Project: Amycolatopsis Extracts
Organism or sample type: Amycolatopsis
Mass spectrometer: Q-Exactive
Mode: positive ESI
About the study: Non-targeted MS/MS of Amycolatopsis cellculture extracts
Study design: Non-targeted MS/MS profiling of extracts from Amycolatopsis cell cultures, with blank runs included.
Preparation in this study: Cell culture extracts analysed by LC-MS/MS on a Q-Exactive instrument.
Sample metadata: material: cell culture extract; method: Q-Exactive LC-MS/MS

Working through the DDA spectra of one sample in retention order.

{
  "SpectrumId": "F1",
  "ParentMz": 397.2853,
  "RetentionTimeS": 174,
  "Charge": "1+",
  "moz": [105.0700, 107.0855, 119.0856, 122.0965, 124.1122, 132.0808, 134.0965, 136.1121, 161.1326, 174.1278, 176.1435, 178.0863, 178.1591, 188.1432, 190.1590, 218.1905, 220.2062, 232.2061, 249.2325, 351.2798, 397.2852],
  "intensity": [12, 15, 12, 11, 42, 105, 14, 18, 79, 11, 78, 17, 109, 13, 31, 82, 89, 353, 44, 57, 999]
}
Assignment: Likely formula C25H36N2O2 ([M+H]+, ion C25H37N2O2+).
Peak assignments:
- 107.0855 = C8H11+
- 124.1122 = C8H14N+
- 132.0808 = C9H10N+
- 136.1121 = C9H14N+
- 161.1326 = C12H17+
- 176.1435 = C12H18N+
- 178.0863 = C10H12NO2+
- 178.1591 = C12H20N+
- 190.1590 = C13H20N+
- 218.1905 = C15H24N+ (C10H13NO2 lost)
- 220.2062 = C15H26N+ (C10H11NO2 lost)
- 232.2061 = C16H26N+ (C9H11NO2 lost)
- 249.2325 = C16H29N2+ (C9H8O2 lost)
- 351.2798 = C24H35N2+ (CH2O2 lost)
- 397.2852 = precursor

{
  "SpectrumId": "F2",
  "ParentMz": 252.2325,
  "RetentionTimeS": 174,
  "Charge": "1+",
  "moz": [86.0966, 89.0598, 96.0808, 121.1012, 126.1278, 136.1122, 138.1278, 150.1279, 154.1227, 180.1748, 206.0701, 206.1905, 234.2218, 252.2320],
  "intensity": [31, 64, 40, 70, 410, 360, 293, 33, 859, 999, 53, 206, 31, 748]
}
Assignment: Likely formula C16H29NO ([M+H]+, ion C16H30NO+).
Peak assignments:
- 121.1012 = C9H13+ (C7H17NO lost)
- 126.1278 = C8H16N+ (C8H14O lost)
- 136.1122 = C9H14N+ (C7H16O lost)
- 138.1278 = C9H16N+ (C7H14O lost)
- 154.1227 = C9H16NO+ (C7H14 lost)
- 180.1748 = C12H22N+ (C4H8O lost)
- 206.1905 = C14H24N+ (C2H6O lost)
- 252.2320 = precursor

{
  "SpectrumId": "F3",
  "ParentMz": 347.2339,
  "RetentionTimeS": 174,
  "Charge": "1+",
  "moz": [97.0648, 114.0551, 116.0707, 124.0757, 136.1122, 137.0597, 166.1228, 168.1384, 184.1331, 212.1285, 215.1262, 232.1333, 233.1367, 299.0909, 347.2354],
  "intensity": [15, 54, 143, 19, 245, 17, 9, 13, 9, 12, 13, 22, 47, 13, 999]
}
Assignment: Composition C20H31N2O3+; not identified further. Class: Carboxylic acids and derivatives.
Peak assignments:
- 97.0648 = C6H9O+
- 114.0551 = C5H8NO2+
- 116.0707 = C5H10NO2+
- 124.0757 = C7H10NO+
- 136.1122 = C9H14N+
- 137.0597 = C8H9O2+
- 168.1384 = C10H18NO+ (C10H13NO2 lost)
- 212.1285 = C11H18NO3+ (C9H13N lost)
- 232.1333 = C14H18NO2+ (C6H13NO lost)
- 347.2354 = precursor

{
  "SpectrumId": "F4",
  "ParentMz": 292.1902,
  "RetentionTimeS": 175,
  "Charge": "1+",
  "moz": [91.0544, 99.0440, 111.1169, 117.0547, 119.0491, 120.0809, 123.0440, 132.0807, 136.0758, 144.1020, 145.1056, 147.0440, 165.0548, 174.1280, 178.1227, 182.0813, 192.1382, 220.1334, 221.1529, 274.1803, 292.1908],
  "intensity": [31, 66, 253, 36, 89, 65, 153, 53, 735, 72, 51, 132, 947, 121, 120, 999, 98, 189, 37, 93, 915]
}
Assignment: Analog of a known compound (O=C(O)C(Cc1ccc(O)cc1)NC1CCCCC1); mass difference +28.0313, +C2H4. Formula C17H25NO3, [M+H]+. The link is tentative.
Peak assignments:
- 111.1169 = C8H15+ (C9H11NO3 lost)
- 119.0491 = C8H7O+ (C9H19NO2 lost)
- 123.0440 = C7H7O2+ (C10H19NO lost)
- 136.0758 = C8H10NO+ (C9H16O2 lost)
- 147.0440 = C9H7O2+ (C8H19NO lost)
- 165.0548 = C9H9O3+ (C8H17N lost)
- 182.0813 = C9H12NO3+ (C8H14 lost)
- 292.1908 = precursor

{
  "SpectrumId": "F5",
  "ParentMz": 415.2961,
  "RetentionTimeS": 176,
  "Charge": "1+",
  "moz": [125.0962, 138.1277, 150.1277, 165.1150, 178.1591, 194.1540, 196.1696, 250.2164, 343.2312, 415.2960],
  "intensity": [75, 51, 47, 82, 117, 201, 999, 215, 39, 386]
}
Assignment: Likely formula C25H38N2O3 ([M+H]+, ion C25H39N2O3+).
Peak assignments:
- 125.0962 = C8H13O+
- 138.1277 = C9H16N+
- 150.1277 = C10H16N+
- 178.1591 = C12H20N+
- 194.1540 = C12H20NO+
- 196.1696 = C12H22NO+
- 250.2164 = C16H28NO+ (C9H11NO2 lost)
- 415.2960 = precursor

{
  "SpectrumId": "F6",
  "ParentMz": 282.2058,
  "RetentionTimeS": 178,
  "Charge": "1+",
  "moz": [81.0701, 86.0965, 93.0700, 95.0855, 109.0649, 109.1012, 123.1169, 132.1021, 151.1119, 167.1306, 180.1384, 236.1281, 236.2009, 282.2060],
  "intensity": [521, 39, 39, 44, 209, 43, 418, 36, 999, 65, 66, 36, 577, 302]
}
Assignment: Likely formula C16H27NO3 ([M+H]+, ion C16H28NO3+). Class: Carboxylic acids and derivatives.
Peak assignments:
- 81.0701 = C6H9+
- 95.0855 = C7H11+ (C9H17NO3 lost)
- 109.0649 = C7H9O+ (C9H19NO2 lost)
- 109.1012 = C8H13+ (C8H15NO3 lost)
- 123.1169 = C9H15+ (C7H13NO3 lost)
- 151.1119 = C10H15O+ (C6H13NO2 lost)
- 180.1384 = C11H18NO+ (C5H10O2 lost)
- 236.2009 = C15H26NO+ (CH2O2 lost)
- 282.2060 = precursor

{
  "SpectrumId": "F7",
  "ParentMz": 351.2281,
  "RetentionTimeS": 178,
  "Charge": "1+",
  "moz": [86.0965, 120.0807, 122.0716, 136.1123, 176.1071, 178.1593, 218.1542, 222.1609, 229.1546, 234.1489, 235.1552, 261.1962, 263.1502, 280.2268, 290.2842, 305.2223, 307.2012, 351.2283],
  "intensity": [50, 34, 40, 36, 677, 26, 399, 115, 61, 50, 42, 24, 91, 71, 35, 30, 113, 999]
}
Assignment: Likely formula C19H30N2O4 ([M+H]+, ion C19H31N2O4+).
Peak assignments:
- 86.0965 = C5H12N+
- 120.0807 = C8H10N+
- 136.1123 = C9H14N+
- 176.1071 = C11H14NO+ (C8H17NO3 lost)
- 218.1542 = C14H20NO+ (C5H11NO3 lost)
- 222.1609 = C14H22O2+•
- 229.1546 = C11H21N2O3+ (C8H10O lost)
- 234.1489 = C14H20NO2+ (C5H11NO2 lost)
- 263.1502 = C15H21NO3+•
- 280.2268 = C17H30NO2+ (C2HNO2 lost)
- 305.2223 = C18H29N2O2+ (CH2O2 lost)
- 307.2012 = C17H27N2O3+ (C2H4O lost)
- 351.2283 = precursor

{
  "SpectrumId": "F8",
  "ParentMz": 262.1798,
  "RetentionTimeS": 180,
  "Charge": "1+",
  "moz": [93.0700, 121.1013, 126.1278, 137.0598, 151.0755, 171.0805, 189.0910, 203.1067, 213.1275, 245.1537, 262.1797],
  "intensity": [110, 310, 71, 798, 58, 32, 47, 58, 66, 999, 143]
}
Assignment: Composition C16H24NO2+; not identified further.
Peak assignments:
- 93.0700 = C7H9+ (C9H15NO2 lost)
- 121.1013 = C9H13+ (C7H11NO2 lost)
- 126.1278 = C8H16N+ (C8H8O2 lost)
- 137.0598 = C8H9O2+ (C8H15N lost)
- 151.0755 = C9H11O2+ (C7H13N lost)
- 189.0910 = C12H13O2+ (C4H11N lost)
- 203.1067 = C13H15O2+ (C3H9N lost)
- 213.1275 = C15H17O+ (CH7NO lost)
- 245.1537 = C16H21O2+ (NH3 lost)
- 262.1797 = precursor

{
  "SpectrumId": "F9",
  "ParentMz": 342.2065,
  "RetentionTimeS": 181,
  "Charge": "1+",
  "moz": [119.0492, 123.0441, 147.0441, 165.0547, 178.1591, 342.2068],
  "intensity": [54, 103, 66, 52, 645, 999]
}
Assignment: Composition C21H28NO3+; not identified further.
Peak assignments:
- 119.0492 = C8H7O+
- 123.0441 = C7H7O2+
- 147.0441 = C9H7O2+ (C12H21NO lost)
- 165.0547 = C9H9O3+ (C12H19N lost)
- 178.1591 = C12H20N+ (C9H8O3 lost)
- 342.2068 = precursor

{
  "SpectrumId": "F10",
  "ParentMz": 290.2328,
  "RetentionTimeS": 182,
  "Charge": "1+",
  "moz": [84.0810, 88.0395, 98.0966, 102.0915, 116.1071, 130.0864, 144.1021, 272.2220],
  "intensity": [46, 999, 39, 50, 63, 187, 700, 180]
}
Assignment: Likely formula C15H31NO4 ([M+H]+, ion C15H32NO4+). Class: Carboxylic acids and derivatives.
Peak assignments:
- 84.0810 = C5H10N+
- 88.0395 = C3H6NO2+
- 102.0915 = C5H12NO+ (C10H20O3 lost)
- 116.1071 = C6H14NO+ (C9H18O3 lost)
- 130.0864 = C6H12NO2+ (C9H20O2 lost)
- 144.1021 = C7H14NO2+ (C8H18O2 lost)
- 272.2220 = C15H30NO3+ (H2O lost)

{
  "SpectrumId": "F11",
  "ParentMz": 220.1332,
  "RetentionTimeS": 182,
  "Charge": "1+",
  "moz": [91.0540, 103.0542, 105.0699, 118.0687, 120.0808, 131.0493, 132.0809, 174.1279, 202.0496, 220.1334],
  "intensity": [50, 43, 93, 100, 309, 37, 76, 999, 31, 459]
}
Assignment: Composition C13H18NO2+; not identified further. Class: Carboxylic acids and derivatives.
Peak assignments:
- 91.0540 = C7H7+ (C6H11NO2 lost)
- 103.0542 = C8H7+ (C5H11NO2 lost)
- 105.0699 = C8H9+ (C5H9NO2 lost)
- 120.0808 = C8H10N+ (C5H8O2 lost)
- 132.0809 = C9H10N+ (C4H8O2 lost)
- 174.1279 = C12H16N+ (CH2O2 lost)
- 220.1334 = precursor

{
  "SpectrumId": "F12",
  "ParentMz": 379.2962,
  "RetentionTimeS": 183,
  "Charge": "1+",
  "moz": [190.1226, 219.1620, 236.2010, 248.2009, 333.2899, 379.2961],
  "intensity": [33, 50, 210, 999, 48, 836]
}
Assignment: Likely formula C22H38N2O3 ([M+H]+, ion C22H39N2O3+).
Peak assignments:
- 236.2010 = C15H26NO+ (C7H13NO2 lost)
- 248.2009 = C16H26NO+ (C6H13NO2 lost)
- 333.2899 = C21H37N2O+ (CH2O2 lost)
- 379.2961 = precursor

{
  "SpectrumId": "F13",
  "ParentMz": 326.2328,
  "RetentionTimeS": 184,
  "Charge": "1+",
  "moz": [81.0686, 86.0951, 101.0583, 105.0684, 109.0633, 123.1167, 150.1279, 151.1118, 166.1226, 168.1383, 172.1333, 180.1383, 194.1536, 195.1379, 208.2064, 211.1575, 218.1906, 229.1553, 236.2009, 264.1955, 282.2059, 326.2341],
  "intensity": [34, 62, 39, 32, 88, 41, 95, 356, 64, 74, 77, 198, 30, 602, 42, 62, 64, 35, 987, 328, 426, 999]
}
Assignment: Likely formula C18H31NO4 ([M+H]+, ion C18H32NO4+). Class: Carboxylic acids and derivatives.
Peak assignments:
- 123.1167 = C9H15+
- 150.1279 = C10H16N+ (C8H16O4 lost)
- 151.1118 = C10H15O+ (C8H17NO3 lost)
- 166.1226 = C10H16NO+ (C8H16O3 lost)
- 168.1383 = C10H18NO+ (C8H14O3 lost)
- 172.1333 = C9H18NO2+ (C9H14O2 lost)
- 180.1383 = C11H18NO+ (C7H14O3 lost)
- 195.1379 = C12H19O2+ (C6H13NO2 lost)
- 208.2064 = C14H26N+ (C4H6O4 lost)
- 218.1906 = C15H24N+ (C3H8O4 lost)
- 236.2009 = C15H26NO+ (C3H6O3 lost)
- 264.1955 = C16H26NO2+ (C2H6O2 lost)
- 282.2059 = C16H28NO3+ (C2H4O lost)
- 326.2341 = precursor

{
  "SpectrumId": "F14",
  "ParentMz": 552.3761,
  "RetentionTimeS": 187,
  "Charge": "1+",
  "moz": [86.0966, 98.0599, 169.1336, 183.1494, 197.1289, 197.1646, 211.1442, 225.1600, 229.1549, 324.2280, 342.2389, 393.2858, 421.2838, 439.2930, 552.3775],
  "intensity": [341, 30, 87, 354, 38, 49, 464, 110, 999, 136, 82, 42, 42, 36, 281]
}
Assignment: Likely formula C28H49N5O6 ([M+H]+, ion C28H50N5O6+). Class: Carboxylic acids and derivatives.
Possible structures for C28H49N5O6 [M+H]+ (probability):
- 0.33 CC(C)CC(N)C(=O)N1CCCC1C(=O)NC(CC(C)C)C(=O)N1CCCC1C(=O)NC(CC(C)C)C(=O)O
- 0.10 CCC(C)C(N)C(=O)N1CCCC1C(=O)NC(C(=O)N1CCCC1C(=O)NC(C(=O)O)C(C)CC)C(C)CC (in silico)
- 0.57 none of these
Peak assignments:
- 86.0966 = C5H12N+
- 169.1336 = C9H17N2O+
- 183.1494 = C10H19N2O+
- 197.1646 = C11H21N2O+
- 211.1442 = C11H19N2O2+
- 225.1600 = C12H21N2O2+
- 229.1549 = C11H21N2O3+
- 324.2280 = C17H30N3O3+
- 342.2389 = C17H32N3O4+
- 393.2858 = C21H37N4O3+ (C7H13NO3 lost)
- 552.3775 = precursor

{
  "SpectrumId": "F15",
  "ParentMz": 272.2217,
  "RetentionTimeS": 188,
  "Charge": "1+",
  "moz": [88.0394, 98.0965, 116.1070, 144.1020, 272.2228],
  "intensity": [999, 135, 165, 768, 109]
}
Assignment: Likely formula C15H29NO3 ([M+H]+, ion C15H30NO3+). Class: Carboxylic acids and derivatives.
Peak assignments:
- 88.0394 = C3H6NO2+ (C12H24O lost)
- 98.0965 = C6H12N+ (C9H18O3 lost)
- 116.1070 = C6H14NO+ (C9H16O2 lost)
- 144.1020 = C7H14NO2+ (C8H16O lost)
- 272.2228 = precursor

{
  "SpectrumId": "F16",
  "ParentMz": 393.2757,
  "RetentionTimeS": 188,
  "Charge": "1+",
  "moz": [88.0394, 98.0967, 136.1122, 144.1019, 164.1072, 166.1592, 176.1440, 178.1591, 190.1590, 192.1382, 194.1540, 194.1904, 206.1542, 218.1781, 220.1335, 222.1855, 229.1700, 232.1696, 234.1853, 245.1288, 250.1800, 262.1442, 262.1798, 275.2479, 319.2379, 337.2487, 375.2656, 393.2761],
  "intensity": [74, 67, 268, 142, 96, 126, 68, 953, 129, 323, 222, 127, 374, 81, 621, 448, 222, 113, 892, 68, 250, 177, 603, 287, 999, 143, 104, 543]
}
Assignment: Likely formula C22H36N2O4 ([M+H]+, ion C22H37N2O4+).
Peak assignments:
- 88.0394 = C3H6NO2+
- 98.0967 = C6H12N+
- 136.1122 = C9H14N+
- 144.1019 = C7H14NO2+
- 164.1072 = C10H14NO+
- 166.1592 = C11H20N+
- 176.1440 = C12H18N+
- 178.1591 = C12H20N+
- 190.1590 = C13H20N+
- 192.1382 = C12H18NO+
- 194.1540 = C12H20NO+ (C10H17NO3 lost)
- 194.1904 = C13H24N+ (C9H13NO4 lost)
- 206.1542 = C13H20NO+ (C9H17NO3 lost)
- 220.1335 = C13H18NO2+ (C9H19NO2 lost)
- 222.1855 = C14H24NO+ (C8H13NO3 lost)
- 229.1700 = C15H21N2+ (C7H16O4 lost)
- 232.1696 = C15H22NO+ (C7H15NO3 lost)
- 234.1853 = C15H24NO+ (C7H13NO3 lost)
- 250.1800 = C15H24NO2+ (C7H13NO2 lost)
- 262.1442 = C15H20NO3+ (C7H17NO lost)
- 262.1798 = C16H24NO2+ (C6H13NO2 lost)
- 275.2479 = C18H31N2+ (C4H6O4 lost)
- 319.2379 = C19H31N2O2+ (C3H6O2 lost)
- 337.2487 = C19H33N2O3+ (C3H4O lost)
- 375.2656 = C22H35N2O3+ (H2O lost)
- 393.2761 = precursor

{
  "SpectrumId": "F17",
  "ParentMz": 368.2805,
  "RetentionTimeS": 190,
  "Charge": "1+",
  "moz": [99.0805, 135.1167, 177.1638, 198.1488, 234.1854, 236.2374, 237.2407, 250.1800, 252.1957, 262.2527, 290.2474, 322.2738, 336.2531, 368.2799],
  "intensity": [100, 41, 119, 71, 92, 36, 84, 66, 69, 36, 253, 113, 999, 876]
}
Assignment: Composition C21H38NO4+; not identified further.
Peak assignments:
- 99.0805 = C6H11O+
- 135.1167 = C10H15+
- 177.1638 = C13H21+ (C8H17NO4 lost)
- 198.1488 = C11H20NO2+ (C10H18O2 lost)
- 234.1854 = C15H24NO+ (C6H14O3 lost)
- 250.1800 = C15H24NO2+ (C6H14O2 lost)
- 252.1957 = C15H26NO2+ (C6H12O2 lost)
- 290.2474 = C19H32NO+ (C2H6O3 lost)
- 322.2738 = C20H36NO2+ (CH2O2 lost)
- 336.2531 = C20H34NO3+ (CH4O lost)
- 368.2799 = precursor

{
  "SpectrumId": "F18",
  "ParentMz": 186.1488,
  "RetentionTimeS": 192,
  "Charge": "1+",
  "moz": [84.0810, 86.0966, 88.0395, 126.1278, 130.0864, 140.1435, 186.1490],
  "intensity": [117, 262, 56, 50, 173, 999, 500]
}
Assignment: Composition C10H20NO2+; not identified further. Class: Carboxylic acids and derivatives.
Peak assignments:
- 84.0810 = C5H10N+ (C5H10O2 lost)
- 86.0966 = C5H12N+ (C5H8O2 lost)
- 88.0395 = C3H6NO2+ (C7H14 lost)
- 126.1278 = C8H16N+ (C2H4O2 lost)
- 130.0864 = C6H12NO2+ (C4H8 lost)
- 140.1435 = C9H18N+ (CH2O2 lost)
- 186.1490 = precursor

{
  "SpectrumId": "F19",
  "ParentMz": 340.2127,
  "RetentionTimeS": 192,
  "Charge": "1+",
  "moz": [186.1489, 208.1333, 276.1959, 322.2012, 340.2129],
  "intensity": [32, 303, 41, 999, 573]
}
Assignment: Best ion formula, uncertain: C18H30NO5+.
Peak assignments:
- 208.1333 = C12H18NO2+ (C6H12O3 lost)
- 276.1959 = C17H26NO2+ (CH2O2 + H2O lost)
- 322.2012 = C18H28NO4+ (H2O lost)
- 340.2129 = precursor

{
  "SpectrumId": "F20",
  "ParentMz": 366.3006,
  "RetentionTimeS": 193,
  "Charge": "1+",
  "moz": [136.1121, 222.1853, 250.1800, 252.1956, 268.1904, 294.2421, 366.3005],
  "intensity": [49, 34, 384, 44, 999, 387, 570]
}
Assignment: Composition C22H40NO3+; not identified further.
Peak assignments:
- 136.1121 = C9H14N+
- 250.1800 = C15H24NO2+ (C7H16O lost)
- 252.1956 = C15H26NO2+ (C7H14O lost)
- 268.1904 = C15H26NO3+ (C7H14 lost)
- 294.2421 = C18H32NO2+ (C4H8O lost)
- 366.3005 = precursor
